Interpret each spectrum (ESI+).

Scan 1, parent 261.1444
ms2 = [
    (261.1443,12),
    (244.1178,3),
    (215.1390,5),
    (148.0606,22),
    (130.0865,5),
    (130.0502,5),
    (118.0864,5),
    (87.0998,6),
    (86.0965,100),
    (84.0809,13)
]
Formula C11H20N2O5, ion [M+H]+. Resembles Leu-Glu (CC(C)CC(N)C(=O)NC(CCC(=O)O)C(=O)O) but not peak for peak; possibly an isomer. Observed at 0.4 min.
Annotated peaks: 261.1443 = C11H21N2O5+ precursor | 215.1390 = C10H19N2O3+ loss of CH2O2 | 148.0606 = C5H10NO4+ | 130.0865 = C6H12NO2+ | 130.0502 = C5H8NO3+ | 118.0864 = C5H12NO2+ | 86.0965 = C5H12N+ | 84.0809 = C5H10N+

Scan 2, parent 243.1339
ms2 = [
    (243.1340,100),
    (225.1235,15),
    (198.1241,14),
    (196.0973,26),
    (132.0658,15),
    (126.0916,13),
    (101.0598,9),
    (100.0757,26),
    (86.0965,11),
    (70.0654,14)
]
C11H19N2O4+; most likely C11H18N2O4 as [M+H]+. No structure assigned. Observed at 0.4 min.
Annotated peaks: 243.1340 = C11H19N2O4+ precursor | 225.1235 = C11H17N2O3+ loss of H2O | 196.0973 = C10H14NO3+ loss of CH5NO | 132.0658 = C5H10NO3+ | 126.0916 = C7H12NO+ | 101.0598 = C5H9O2+ | 100.0757 = C5H10NO+ | 86.0965 = C5H12N+ | 70.0654 = C4H8N+

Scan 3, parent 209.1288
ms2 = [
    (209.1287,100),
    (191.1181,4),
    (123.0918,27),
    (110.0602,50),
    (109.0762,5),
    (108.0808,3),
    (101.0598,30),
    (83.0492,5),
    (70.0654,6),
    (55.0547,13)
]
Tentative composition C11H17N2O2+. Observed at 0.5 min.
Annotated peaks: 209.1287 = C11H17N2O2+ precursor | 191.1181 = C11H15N2O+ loss of H2O | 123.0918 = C7H11N2+ loss of C4H6O2 | 110.0602 = C6H8NO+ loss of C5H9NO | 109.0762 = C6H9N2+ | 108.0808 = C7H10N+ | 101.0598 = C5H9O2+ | 83.0492 = C5H7O+ | 70.0654 = C4H8N+ | 55.0547 = C4H7+

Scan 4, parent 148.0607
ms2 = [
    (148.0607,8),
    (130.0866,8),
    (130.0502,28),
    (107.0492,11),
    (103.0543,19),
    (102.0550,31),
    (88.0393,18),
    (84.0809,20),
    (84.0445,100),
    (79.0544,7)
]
Formula C5H9NO4, ion [M+H]+. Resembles glutamic acid (NC(CCC(=O)O)C(=O)O) but not peak for peak; possibly an isomer. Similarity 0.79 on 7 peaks. Observed at 0.5 min.
Annotated peaks: 148.0607 = C5H10NO4+ precursor | 130.0502 = C5H8NO3+ loss of H2O | 102.0550 = C4H8NO2+ loss of CH2O2 | 84.0445 = C4H6NO+ loss of CH2O2 + H2O

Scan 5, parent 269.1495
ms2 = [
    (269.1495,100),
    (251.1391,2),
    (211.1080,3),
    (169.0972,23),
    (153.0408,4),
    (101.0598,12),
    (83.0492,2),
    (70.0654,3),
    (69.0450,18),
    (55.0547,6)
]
Tentative composition C13H21N2O4+. Observed at 0.5 min.
Candidates for C13H21N2O4 [M]+, with the chance of each: O=C(O)CCCCn1cc[n+](CCCCC(=O)O)c1 (in silico): 17% | not listed: 83%
Annotated peaks: 269.1495 = C13H21N2O4+ precursor | 251.1391 = C13H19N2O3+ loss of H2O | 211.1080 = C10H15N2O3+ loss of C3H6O | 169.0972 = C8H13N2O2+ | 101.0598 = C5H9O2+ | 83.0492 = C5H7O+ | 70.0654 = C4H8N+ | 69.0450 = C3H5N2+ | 55.0547 = C4H7+

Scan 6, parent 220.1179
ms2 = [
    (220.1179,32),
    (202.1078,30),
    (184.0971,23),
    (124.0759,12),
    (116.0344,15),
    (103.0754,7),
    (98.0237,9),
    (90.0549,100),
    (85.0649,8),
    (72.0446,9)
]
C9H17NO5, seen as [M+H]+. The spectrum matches pantothenic acid, CC(C)(CO)C(O)C(=O)NCCC(=O)O (MSI level 2). Observed at 0.6 min.
Annotated peaks: 220.1179 = C9H18NO5+ precursor | 202.1078 = C9H16NO4+ loss of H2O | 184.0971 = C9H14NO3+ loss of 2 H2O | 124.0759 = C7H10NO+ loss of C2H8O4 | 116.0344 = C4H6NO3+ from *C(=O)NCCC(=O)O | 103.0754 = C5H11O2+ from *C(O)C(C)(C)CO | 98.0237 = C4H4NO2+ | 90.0549 = C3H8NO2+ | 85.0649 = C5H9O+ | 72.0446 = C3H6NO+

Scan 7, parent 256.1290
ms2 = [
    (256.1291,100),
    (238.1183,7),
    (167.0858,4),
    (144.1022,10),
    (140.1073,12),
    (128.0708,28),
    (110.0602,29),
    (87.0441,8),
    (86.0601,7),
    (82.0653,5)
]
C11H18N3O4+; most likely C11H17N3O4 as [M+H]+. No structure assigned. Observed at 0.6 min.
Annotated peaks: 256.1291 = C11H18N3O4+ precursor | 238.1183 = C11H16N3O3+ loss of H2O | 144.1022 = C7H14NO2+ | 140.1073 = C8H14NO+ | 128.0708 = C6H10NO2+ | 110.0602 = C6H8NO+ | 87.0441 = C4H7O2+ | 86.0601 = C4H8NO+ | 82.0653 = C5H8N+

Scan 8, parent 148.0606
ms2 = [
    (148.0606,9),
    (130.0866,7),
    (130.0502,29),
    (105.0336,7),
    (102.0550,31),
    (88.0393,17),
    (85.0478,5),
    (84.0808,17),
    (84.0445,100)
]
Putatively glutamic acid (C5H9NO4, [M+H]+): NC(CCC(=O)O)C(=O)O. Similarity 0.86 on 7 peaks. Observed at 0.7 min.
Annotated peaks: 148.0606 = C5H10NO4+ precursor | 130.0502 = C5H8NO3+ loss of H2O | 102.0550 = C4H8NO2+ loss of CH2O2 | 84.0445 = C4H6NO+ loss of CH2O2 + H2O

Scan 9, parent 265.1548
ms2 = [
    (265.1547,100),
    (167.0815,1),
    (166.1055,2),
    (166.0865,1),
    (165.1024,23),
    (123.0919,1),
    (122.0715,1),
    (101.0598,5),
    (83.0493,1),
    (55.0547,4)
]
The ion is C14H21N2O3+. Observed at 0.7 min.
Annotated peaks: 265.1547 = C14H21N2O3+ precursor | 167.0815 = C8H11N2O2+ loss of C6H10O | 166.0865 = C9H12NO2+ loss of C5H9NO | 165.1024 = C9H13N2O+ | 123.0919 = C7H11N2+ | 101.0598 = C5H9O2+ | 83.0493 = C5H7O+ | 55.0547 = C4H7+

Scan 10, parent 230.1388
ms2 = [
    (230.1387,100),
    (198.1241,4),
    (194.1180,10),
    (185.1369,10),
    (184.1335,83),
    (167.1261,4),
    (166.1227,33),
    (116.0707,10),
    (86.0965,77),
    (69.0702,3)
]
The ion is C11H20NO4+. Observed at 0.7 min.
Annotated peaks: 230.1387 = C11H20NO4+ precursor | 194.1180 = C11H16NO2+ loss of 2 H2O | 184.1335 = C10H18NO2+ loss of CH2O2 | 166.1227 = C10H16NO+ loss of CH2O2 + H2O | 116.0707 = C5H10NO2+ | 86.0965 = C5H12N+

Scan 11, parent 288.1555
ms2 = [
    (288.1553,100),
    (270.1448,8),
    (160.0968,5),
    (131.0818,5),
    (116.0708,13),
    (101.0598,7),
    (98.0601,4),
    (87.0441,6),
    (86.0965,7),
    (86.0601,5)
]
C12H22N3O5+; most likely C12H21N3O5 as [M+H]+. No structure assigned. Observed at 0.8 min.
Annotated peaks: 288.1553 = C12H22N3O5+ precursor | 270.1448 = C12H20N3O4+ loss of H2O | 160.0968 = C7H14NO3+ | 131.0818 = C5H11N2O2+ | 116.0708 = C5H10NO2+ | 101.0598 = C5H9O2+ | 98.0601 = C5H8NO+ | 87.0441 = C4H7O2+ | 86.0965 = C5H12N+ | 86.0601 = C4H8NO+

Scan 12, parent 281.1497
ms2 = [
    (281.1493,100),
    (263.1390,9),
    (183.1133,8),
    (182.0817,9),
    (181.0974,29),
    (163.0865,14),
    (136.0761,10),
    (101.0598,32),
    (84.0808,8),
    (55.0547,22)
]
Tentative composition C14H21N2O4+. Observed at 0.8 min.
Annotated peaks: 281.1493 = C14H21N2O4+ precursor | 263.1390 = C14H19N2O3+ loss of H2O | 183.1133 = C9H15N2O2+ loss of C5H6O2 | 182.0817 = C9H12NO3+ loss of C5H9NO | 181.0974 = C9H13N2O2+ | 163.0865 = C9H11N2O+ | 136.0761 = C8H10NO+ | 101.0598 = C5H9O2+ | 84.0808 = C5H10N+ | 55.0547 = C4H7+

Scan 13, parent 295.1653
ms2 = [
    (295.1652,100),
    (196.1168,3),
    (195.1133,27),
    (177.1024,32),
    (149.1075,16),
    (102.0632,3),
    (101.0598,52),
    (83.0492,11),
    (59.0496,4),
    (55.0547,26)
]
The ion is C15H23N2O4+. Observed at 0.8 min.
Annotated peaks: 295.1652 = C15H23N2O4+ precursor | 195.1133 = C10H15N2O2+ | 177.1024 = C10H13N2O+ | 149.1075 = C9H13N2+ | 101.0598 = C5H9O2+ | 83.0492 = C5H7O+ | 59.0496 = C3H7O+ | 55.0547 = C4H7+

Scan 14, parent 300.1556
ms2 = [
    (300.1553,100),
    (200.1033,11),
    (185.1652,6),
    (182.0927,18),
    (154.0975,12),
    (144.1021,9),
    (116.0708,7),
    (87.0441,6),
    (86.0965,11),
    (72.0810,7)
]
Tentative composition C13H22N3O5+. Observed at 0.9 min.
Annotated peaks: 300.1553 = C13H22N3O5+ precursor | 200.1033 = C8H14N3O3+ | 185.1652 = C10H21N2O+ | 182.0927 = C8H12N3O2+ | 154.0975 = C7H12N3O+ | 144.1021 = C7H14NO2+ | 116.0708 = C5H10NO2+ | 87.0441 = C4H7O2+ | 86.0965 = C5H12N+ | 72.0810 = C4H10N+

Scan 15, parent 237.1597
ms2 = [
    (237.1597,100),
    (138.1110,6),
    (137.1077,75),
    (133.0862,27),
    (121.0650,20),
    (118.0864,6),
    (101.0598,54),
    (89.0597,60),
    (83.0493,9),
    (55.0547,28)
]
The ion is C13H21N2O2+. Observed at 0.9 min.
Annotated peaks: 237.1597 = C13H21N2O2+ precursor | 137.1077 = C8H13N2+ | 121.0650 = C8H9O+ | 118.0864 = C5H12NO2+ | 101.0598 = C5H9O2+ | 83.0493 = C5H7O+ | 55.0547 = C4H7+

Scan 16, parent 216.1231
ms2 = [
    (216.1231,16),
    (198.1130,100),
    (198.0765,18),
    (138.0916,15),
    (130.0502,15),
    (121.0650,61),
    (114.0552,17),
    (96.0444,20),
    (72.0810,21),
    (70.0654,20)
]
The ion is C10H18NO4+. Observed at 0.9 min.
Annotated peaks: 216.1231 = C10H18NO4+ precursor | 198.1130 = C10H16NO3+ loss of H2O | 138.0916 = C8H12NO+ loss of C2H6O3 | 130.0502 = C5H8NO3+ loss of C5H10O | 121.0650 = C8H9O+ loss of C2H9NO3 | 114.0552 = C5H8NO2+ | 96.0444 = C5H6NO+ | 72.0810 = C4H10N+ | 70.0654 = C4H8N+

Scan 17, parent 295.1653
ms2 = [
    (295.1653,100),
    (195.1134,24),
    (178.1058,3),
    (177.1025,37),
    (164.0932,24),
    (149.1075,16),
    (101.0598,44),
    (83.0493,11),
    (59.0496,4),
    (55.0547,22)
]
The ion is C15H23N2O4+. Observed at 1.0 min.
Annotated peaks: 295.1653 = C15H23N2O4+ precursor | 195.1134 = C10H15N2O2+ | 177.1025 = C10H13N2O+ | 149.1075 = C9H13N2+ | 101.0598 = C5H9O2+ | 83.0493 = C5H7O+ | 59.0496 = C3H7O+ | 55.0547 = C4H7+

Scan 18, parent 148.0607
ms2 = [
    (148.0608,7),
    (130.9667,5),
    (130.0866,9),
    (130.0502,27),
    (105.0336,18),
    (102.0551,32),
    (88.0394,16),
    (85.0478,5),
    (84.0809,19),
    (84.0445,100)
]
[M+H]+ of C5H9NO4. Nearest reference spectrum glutamic acid, NC(CCC(=O)O)C(=O)O; the fit is partial, so an isomer is as likely. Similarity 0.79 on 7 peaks. Observed at 1.0 min.
Annotated peaks: 148.0608 = C5H10NO4+ precursor | 130.0502 = C5H8NO3+ loss of H2O | 102.0551 = C4H8NO2+ loss of CH2O2 | 84.0445 = C4H6NO+ loss of CH2O2 + H2O

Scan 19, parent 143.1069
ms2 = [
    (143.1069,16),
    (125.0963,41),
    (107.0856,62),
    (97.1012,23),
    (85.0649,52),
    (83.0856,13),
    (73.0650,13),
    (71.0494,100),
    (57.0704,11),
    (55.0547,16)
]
C8H15O2+; most likely C8H14O2 as [M+H]+. No structure assigned. Observed at 1.0 min.
Annotated peaks: 143.1069 = C8H15O2+ precursor | 125.0963 = C8H13O+ loss of H2O | 107.0856 = C8H11+ loss of 2 H2O | 97.1012 = C7H13+ loss of CH2O2 | 85.0649 = C5H9O+ loss of C3H6O | 83.0856 = C6H11+ loss of C2H4O2 | 73.0650 = C4H9O+ loss of C4H6O | 71.0494 = C4H7O+ loss of C4H8O | 57.0704 = C4H9+ loss of C4H6O2 | 55.0547 = C4H7+ loss of C4H8O2

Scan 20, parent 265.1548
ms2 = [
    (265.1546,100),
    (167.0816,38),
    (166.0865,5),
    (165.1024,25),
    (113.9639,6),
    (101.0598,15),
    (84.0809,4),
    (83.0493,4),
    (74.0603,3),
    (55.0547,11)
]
The ion is C14H21N2O3+. Observed at 1.0 min.
Annotated peaks: 265.1546 = C14H21N2O3+ precursor | 167.0816 = C8H11N2O2+ loss of C6H10O | 166.0865 = C9H12NO2+ loss of C5H9NO | 165.1024 = C9H13N2O+ | 101.0598 = C5H9O2+ | 84.0809 = C5H10N+ | 83.0493 = C5H7O+ | 74.0603 = C3H8NO+ | 55.0547 = C4H7+

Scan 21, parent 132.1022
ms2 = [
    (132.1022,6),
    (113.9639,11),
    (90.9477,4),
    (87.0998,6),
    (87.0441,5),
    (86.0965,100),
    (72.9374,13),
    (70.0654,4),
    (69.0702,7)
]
C6H14NO2+; most likely C6H13NO2 as [M+H]+. No structure assigned. Observed at 1.0 min.
Candidates for C6H13NO2 [M+H]+, with the chance of each: Leucine, CC(C)CC(N)C(=O)O: 22% | Isoleucine, CCC(C)C(N)C(=O)O: 12% | Norleucine, CCCCC(N)C(=O)O: 5% | not listed: 61%
Annotated peaks: 132.1022 = C6H14NO2+ precursor | 87.0441 = C4H7O2+ loss of C2H7N | 86.0965 = C5H12N+ loss of CH2O2 | 70.0654 = C4H8N+ loss of C2H6O2 | 69.0702 = C5H9+ loss of CH5NO2

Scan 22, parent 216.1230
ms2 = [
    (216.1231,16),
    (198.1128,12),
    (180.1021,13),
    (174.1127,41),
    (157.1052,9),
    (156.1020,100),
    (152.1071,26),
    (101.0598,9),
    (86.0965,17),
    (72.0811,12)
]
The ion is C10H18NO4+. Observed at 1.1 min.
Annotated peaks: 216.1231 = C10H18NO4+ precursor | 198.1128 = C10H16NO3+ loss of H2O | 180.1021 = C10H14NO2+ loss of 2 H2O | 174.1127 = C8H16NO3+ loss of C2H2O | 156.1020 = C8H14NO2+ loss of C2H4O2 | 152.1071 = C9H14NO+ loss of CH2O2 + H2O | 101.0598 = C5H9O2+ | 86.0965 = C5H12N+ | 72.0811 = C4H10N+

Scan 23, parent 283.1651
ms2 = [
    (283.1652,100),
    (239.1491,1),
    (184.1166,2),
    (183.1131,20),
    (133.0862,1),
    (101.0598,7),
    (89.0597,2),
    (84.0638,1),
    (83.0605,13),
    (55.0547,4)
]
Tentative composition C14H23N2O4+. Observed at 1.1 min.
Candidates for C14H23N2O4 [M]+, with the chance of each: Cc1n(CCCCC(=O)O)cc[n+]1CCCCC(=O)O (in silico): 16% | not listed: 84%
Annotated peaks: 283.1652 = C14H23N2O4+ precursor | 183.1131 = C9H15N2O2+ | 101.0598 = C5H9O2+ | 83.0605 = C4H7N2+ | 55.0547 = C4H7+

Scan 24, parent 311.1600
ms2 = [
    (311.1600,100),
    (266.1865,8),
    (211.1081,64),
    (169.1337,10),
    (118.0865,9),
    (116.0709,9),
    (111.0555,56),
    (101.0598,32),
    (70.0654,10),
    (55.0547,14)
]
Ion C15H23N2O5+; neutral C15H22N2O5, RDBE 6; structure open. Observed at 1.2 min.
Annotated peaks: 311.1600 = C15H23N2O5+ precursor | 211.1081 = C10H15N2O3+ | 169.1337 = C9H17N2O+ | 118.0865 = C5H12NO2+ | 116.0709 = C5H10NO2+ | 111.0555 = C5H7N2O+ | 101.0598 = C5H9O2+ | 70.0654 = C4H8N+ | 55.0547 = C4H7+

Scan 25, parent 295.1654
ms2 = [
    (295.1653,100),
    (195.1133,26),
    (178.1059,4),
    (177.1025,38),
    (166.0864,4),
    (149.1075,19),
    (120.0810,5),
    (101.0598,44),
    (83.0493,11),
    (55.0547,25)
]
The ion is C15H23N2O4+. Observed at 1.2 min.
Annotated peaks: 295.1653 = C15H23N2O4+ precursor | 195.1133 = C10H15N2O2+ | 177.1025 = C10H13N2O+ | 166.0864 = C9H12NO2+ | 149.1075 = C9H13N2+ | 120.0810 = C8H10N+ | 101.0598 = C5H9O2+ | 83.0493 = C5H7O+ | 55.0547 = C4H7+

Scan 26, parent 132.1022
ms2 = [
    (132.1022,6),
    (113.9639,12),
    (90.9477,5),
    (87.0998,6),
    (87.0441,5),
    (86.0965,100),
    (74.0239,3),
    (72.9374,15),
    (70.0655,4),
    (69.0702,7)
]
C6H14NO2+; most likely C6H13NO2 as [M+H]+. No structure assigned. Observed at 1.2 min.
Candidates for C6H13NO2 [M+H]+, with the chance of each: Leucine, CC(C)CC(N)C(=O)O: 22% | Isoleucine, CCC(C)C(N)C(=O)O: 12% | Norleucine, CCCCC(N)C(=O)O: 5% | not listed: 61%
Annotated peaks: 132.1022 = C6H14NO2+ precursor | 87.0441 = C4H7O2+ loss of C2H7N | 86.0965 = C5H12N+ loss of CH2O2 | 70.0655 = C4H8N+ loss of C2H6O2 | 69.0702 = C5H9+ loss of CH5NO2

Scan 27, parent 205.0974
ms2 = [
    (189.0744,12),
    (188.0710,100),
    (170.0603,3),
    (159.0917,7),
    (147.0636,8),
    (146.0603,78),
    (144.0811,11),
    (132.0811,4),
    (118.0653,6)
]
C11H12N2O2, seen as [M+H]+. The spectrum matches Tryptophan, NC(Cc1c[nH]c2ccccc12)C(=O)O (MSI level 2). The isomer O=C(O)CNCc1c[nH]c2ccccc12 fits about as well. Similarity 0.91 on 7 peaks. Observed at 1.2 min.
Annotated peaks: 188.0710 = C11H10NO2+ loss of NH3 | 170.0603 = C11H8NO+ loss of H2O + NH3 | 159.0917 = C10H11N2+ loss of CH2O2 | 146.0603 = C9H8NO+ loss of C2H5NO | 144.0811 = C10H10N+ loss of CH3NO2 | 132.0811 = C9H10N+ loss of C2H3NO2 | 118.0653 = C8H8N+ loss of C3H5NO2

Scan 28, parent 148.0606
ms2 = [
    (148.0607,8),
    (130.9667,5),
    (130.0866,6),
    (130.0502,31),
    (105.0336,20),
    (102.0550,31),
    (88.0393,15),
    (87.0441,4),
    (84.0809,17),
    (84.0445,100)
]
C5H9NO4, seen as [M+H]+; assigned to glutamic acid, NC(CCC(=O)O)C(=O)O. Likely class: Carboxylic acids and derivatives. Observed at 1.3 min.
Candidates for C5H9NO4 [M+H]+, with the chance of each: glutamic acid, NC(CCC(=O)O)C(=O)O: 90% | not listed: 10%
Annotated peaks: 148.0607 = C5H10NO4+ precursor | 130.0502 = C5H8NO3+ loss of H2O | 102.0550 = C4H8NO2+ loss of CH2O2 | 88.0393 = C3H6NO2+ loss of C2H4O2 | 87.0441 = C4H7O2+ loss of CH3NO2 | 84.0445 = C4H6NO+ loss of CH2O2 + H2O

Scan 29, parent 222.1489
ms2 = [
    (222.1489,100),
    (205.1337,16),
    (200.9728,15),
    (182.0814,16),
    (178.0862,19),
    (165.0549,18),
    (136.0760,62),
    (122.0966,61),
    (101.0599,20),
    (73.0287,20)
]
The ion is C13H20NO2+. Observed at 1.3 min.
Annotated peaks: 222.1489 = C13H20NO2+ precursor | 178.0862 = C10H12NO2+ loss of C3H8 | 136.0760 = C8H10NO+ loss of C5H10O | 122.0966 = C8H12N+ | 101.0599 = C5H9O2+ | 73.0287 = C3H5O2+

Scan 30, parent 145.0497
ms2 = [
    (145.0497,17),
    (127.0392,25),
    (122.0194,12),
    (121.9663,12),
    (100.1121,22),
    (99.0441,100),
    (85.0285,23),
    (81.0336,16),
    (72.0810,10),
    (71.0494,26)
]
The ion is C6H9O4+. Observed at 1.3 min.
Annotated peaks: 145.0497 = C6H9O4+ precursor | 127.0392 = C6H7O3+ loss of H2O | 99.0441 = C5H7O2+ loss of CH2O2 | 85.0285 = C4H5O2+ loss of C2H4O2 | 81.0336 = C5H5O+ loss of CH2O2 + H2O | 71.0494 = C4H7O+ loss of C2H2O3

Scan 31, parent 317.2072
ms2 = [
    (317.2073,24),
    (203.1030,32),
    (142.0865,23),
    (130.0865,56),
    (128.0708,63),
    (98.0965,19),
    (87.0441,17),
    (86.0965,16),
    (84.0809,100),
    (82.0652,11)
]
C15H29N2O5+; most likely C15H28N2O5 as [M+H]+. No structure assigned. Observed at 1.3 min.
Annotated peaks: 317.2073 = C15H29N2O5+ precursor | 203.1030 = C8H15N2O4+ | 142.0865 = C7H12NO2+ | 130.0865 = C6H12NO2+ | 128.0708 = C6H10NO2+ | 98.0965 = C6H12N+ | 87.0441 = C4H7O2+ | 86.0965 = C5H12N+ | 84.0809 = C5H10N+ | 82.0652 = C5H8N+

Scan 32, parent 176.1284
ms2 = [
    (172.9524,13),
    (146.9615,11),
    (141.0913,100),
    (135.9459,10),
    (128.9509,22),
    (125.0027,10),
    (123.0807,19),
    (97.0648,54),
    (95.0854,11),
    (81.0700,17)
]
C8H18NO3+; most likely C8H14O3 as [M+NH4]+. No structure assigned. Observed at 1.3 min.
Candidates for C8H14O3 [M+NH4]+, with the chance of each: 5-ethyl-5-[(1R)-1-hydroxyethyl]oxolan-2-one, CCC1(C(C)O)CCC(=O)O1: 5% | 4-ethyl-5-oxohexanoic acid, CCC(CCC(=O)O)C(C)=O: 5% | 6-(1-hydroxyethyl)-5-methyloxan-2-one, CC(O)C1OC(=O)CCC1C: 4% | not listed: 86%
Annotated peaks: 141.0913 = C8H13O2+ loss of H2O + NH3 | 123.0807 = C8H11O+ loss of 2 H2O + NH3 | 97.0648 = C6H9O+ loss of C2H9NO2 | 95.0854 = C7H11+ loss of CH7NO3 | 81.0700 = C6H9+ loss of C2H9NO3

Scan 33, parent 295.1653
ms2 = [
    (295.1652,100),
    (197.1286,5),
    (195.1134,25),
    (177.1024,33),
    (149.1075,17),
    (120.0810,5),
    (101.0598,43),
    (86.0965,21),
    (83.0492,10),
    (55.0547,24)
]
The ion is C15H23N2O4+. Observed at 1.4 min.
Annotated peaks: 295.1652 = C15H23N2O4+ precursor | 197.1286 = C10H17N2O2+ loss of C5H6O2 | 195.1134 = C10H15N2O2+ | 177.1024 = C10H13N2O+ | 149.1075 = C9H13N2+ | 120.0810 = C8H10N+ | 101.0598 = C5H9O2+ | 86.0965 = C5H12N+ | 83.0492 = C5H7O+ | 55.0547 = C4H7+

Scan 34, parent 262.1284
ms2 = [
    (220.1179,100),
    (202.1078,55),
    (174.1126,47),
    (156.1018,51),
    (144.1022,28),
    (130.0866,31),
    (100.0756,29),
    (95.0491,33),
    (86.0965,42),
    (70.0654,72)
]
The ion is C11H20NO6+. Likely class: Carboxylic acids and derivatives. Observed at 1.4 min.
Annotated peaks: 220.1179 = C9H18NO5+ loss of C2H2O | 202.1078 = C9H16NO4+ loss of C2H4O2 | 174.1126 = C8H16NO3+ loss of C3H4O3 | 156.1018 = C8H14NO2+ | 144.1022 = C7H14NO2+ | 130.0866 = C6H12NO2+ | 100.0756 = C5H10NO+ | 95.0491 = C6H7O+ | 86.0965 = C5H12N+ | 70.0654 = C4H8N+

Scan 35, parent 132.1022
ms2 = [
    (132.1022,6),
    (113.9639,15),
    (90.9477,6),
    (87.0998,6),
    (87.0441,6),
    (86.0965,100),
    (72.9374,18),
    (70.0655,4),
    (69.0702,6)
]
C6H14NO2+; most likely C6H13NO2 as [M+H]+. No structure assigned. Observed at 1.4 min.
Candidates for C6H13NO2 [M+H]+, with the chance of each: Leucine, CC(C)CC(N)C(=O)O: 22% | Isoleucine, CCC(C)C(N)C(=O)O: 12% | Norleucine, CCCCC(N)C(=O)O: 5% | not listed: 61%
Annotated peaks: 132.1022 = C6H14NO2+ precursor | 87.0441 = C4H7O2+ loss of C2H7N | 86.0965 = C5H12N+ loss of CH2O2 | 69.0702 = C5H9+ loss of CH5NO2

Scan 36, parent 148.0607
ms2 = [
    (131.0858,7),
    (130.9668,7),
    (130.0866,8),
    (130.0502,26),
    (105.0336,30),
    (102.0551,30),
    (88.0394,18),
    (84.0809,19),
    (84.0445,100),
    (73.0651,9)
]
Level 3: C5H9NO4 | [M+H]+ | glutamic acid or isomer | NC(CCC(=O)O)C(=O)O. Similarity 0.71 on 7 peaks. Observed at 1.4 min.
Annotated peaks: 130.0502 = C5H8NO3+ loss of H2O | 102.0551 = C4H8NO2+ loss of CH2O2 | 84.0445 = C4H6NO+ loss of CH2O2 + H2O

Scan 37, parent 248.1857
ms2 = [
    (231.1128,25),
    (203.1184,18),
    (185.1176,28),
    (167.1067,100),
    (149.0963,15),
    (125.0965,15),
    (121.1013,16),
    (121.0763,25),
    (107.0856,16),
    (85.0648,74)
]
C12H26NO4+; most likely C12H22O4 as [M+NH4]+. No structure assigned. Observed at 1.5 min.
Annotated peaks: 185.1176 = C10H17O3+ loss of C2H9NO | 167.1067 = C10H15O2+ loss of C2H11NO2 | 149.0963 = C10H13O+ loss of C2H13NO3 | 125.0965 = C8H13O+ | 121.1013 = C9H13+ | 107.0856 = C8H11+ | 85.0648 = C5H9O+

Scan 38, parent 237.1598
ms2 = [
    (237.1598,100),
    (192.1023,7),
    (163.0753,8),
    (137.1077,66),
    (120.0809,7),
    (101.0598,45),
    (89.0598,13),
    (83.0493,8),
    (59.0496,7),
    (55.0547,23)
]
The ion is C13H21N2O2+. Observed at 1.5 min.
Annotated peaks: 237.1598 = C13H21N2O2+ precursor | 192.1023 = C11H14NO2+ loss of C2H7N | 163.0753 = C10H11O2+ loss of C3H10N2 | 137.1077 = C8H13N2+ | 120.0809 = C8H10N+ | 101.0598 = C5H9O2+ | 83.0493 = C5H7O+ | 59.0496 = C3H7O+ | 55.0547 = C4H7+

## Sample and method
Organism: Homo sapiens
MS platform: Q Exactive
Study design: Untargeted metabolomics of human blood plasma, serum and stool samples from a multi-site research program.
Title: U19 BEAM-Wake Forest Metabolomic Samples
